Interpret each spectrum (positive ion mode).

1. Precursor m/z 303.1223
strong (>30%): 137.0596 [C8H9O2+]
medium (5-30%): 138.0628 151.0388 [C8H7O3+]
weak (<5%): 123.0442 139.0388 [C7H7O3+] 147.0438 [C9H7O2+]
Result: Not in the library, but it fragments like 5-[6-(3-hydroxy-4-methoxyphenyl)-1,3,3a,4,6,6a-hexahydrofuro[3,4-c]furan-3-yl]-2-methoxyphenol (COc1ccc(C2OCC3C(c4ccc(OC)c(O)c4)OCC23)cc1O) offset by -56.0262 = -C3H4O. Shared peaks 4, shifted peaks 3. So [M+H]+ of C17H18O5. Elutes at 1.7 min.

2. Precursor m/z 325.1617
strong (>30%): 325.1611 [precursor]
medium (5-30%): 89.0601 [C4H9O2+] 307.1504 [C15H24NaO5+ (loss of H2O)]
weak (<5%): 95.0495 [C6H7O+] 99.0453 133.0857 [C6H13O3+] 181.0492 267.1199 [C12H20NaO5+ (loss of C3H6O)] 308.1580 309.1722
Result: Likely formula C15H26O6 ([M+Na]+, ion C15H26NaO6+). Elutes at 1.8 min.

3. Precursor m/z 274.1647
strong (>30%): 114.0552 [C5H8NO2+] 142.0498 [C6H8NO3+] 160.0603 [C6H10NO4+]
medium (5-30%): 87.0445 [C4H7O2+] 99.0444 [C5H7O2+] 112.0760 [C6H10NO+] 205.1223 223.1324 241.1429 274.1643 [precursor]
Result: Likely formula C13H23NO5 ([M+H]+, ion C13H24NO5+). Elutes at 2.1 min.
Structure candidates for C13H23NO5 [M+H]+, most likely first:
CCCCCC(=O)CC(NCCCC(=O)O)C(=O)O (in silico) (21%)
other (79%)

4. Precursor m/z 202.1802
strong (>30%): 76.0763 [C3H10NO+]
medium (5-30%): 127.1118 [C8H15O+ (loss of C3H9NO)] 184.1695 [C11H22NO+ (loss of H2O)] 185.1536 [C11H21O2+ (loss of NH3)] 202.1801 [precursor]
weak (<5%): 77.0796 83.0860 [C6H11+] 109.1014 [C8H13+ (loss of C3H11NO2)] 145.1011 185.1728
Result: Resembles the [M+H]+ spectrum of Lauric isopropanolamide (CCCCCCCCCCCC(=O)NCC(C)O, m/z 258.2428); the precursor differs by -C4H8. 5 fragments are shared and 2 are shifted. Formula C11H23NO2, [M+H]+. Reads as C4H8 fewer (shorter chain). Treat the relationship as a lead only. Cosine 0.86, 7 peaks. Elutes at 3.5 min.

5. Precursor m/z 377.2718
strong (>30%): 93.0703 [C7H9+] 95.0859 [C7H11+] 99.0444 [C5H7O2+] 107.0858 [C8H11+] 109.0650 [C7H9O+] 121.1012 123.0805 125.0961 127.1117 [C8H15O+] 149.0960
Result: Ion C20H41O4S+; neutral C20H40O4S, RDBE 1; structure open. Elutes at 3.7 min.

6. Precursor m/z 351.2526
strong (>30%): 81.0704 [C6H9+] 89.0601 93.0703 [C7H9+] 95.0859 [C7H11+] 99.0807 [C6H11O+] 107.0858 [C8H11+] 109.1014 [C8H13+] 113.0599 [C6H9O2+] 133.0860 195.1225
Result: Ion formula C21H35O4+; adduct and structure open. Elutes at 5.2 min.

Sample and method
Listed for the study as a whole: Homo sapiens, environmental samples
Mass spectrometer: Orbitrap (Q-Exactive)
Study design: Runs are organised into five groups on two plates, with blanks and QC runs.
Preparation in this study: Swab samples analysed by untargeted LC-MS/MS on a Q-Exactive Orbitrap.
Material: swab
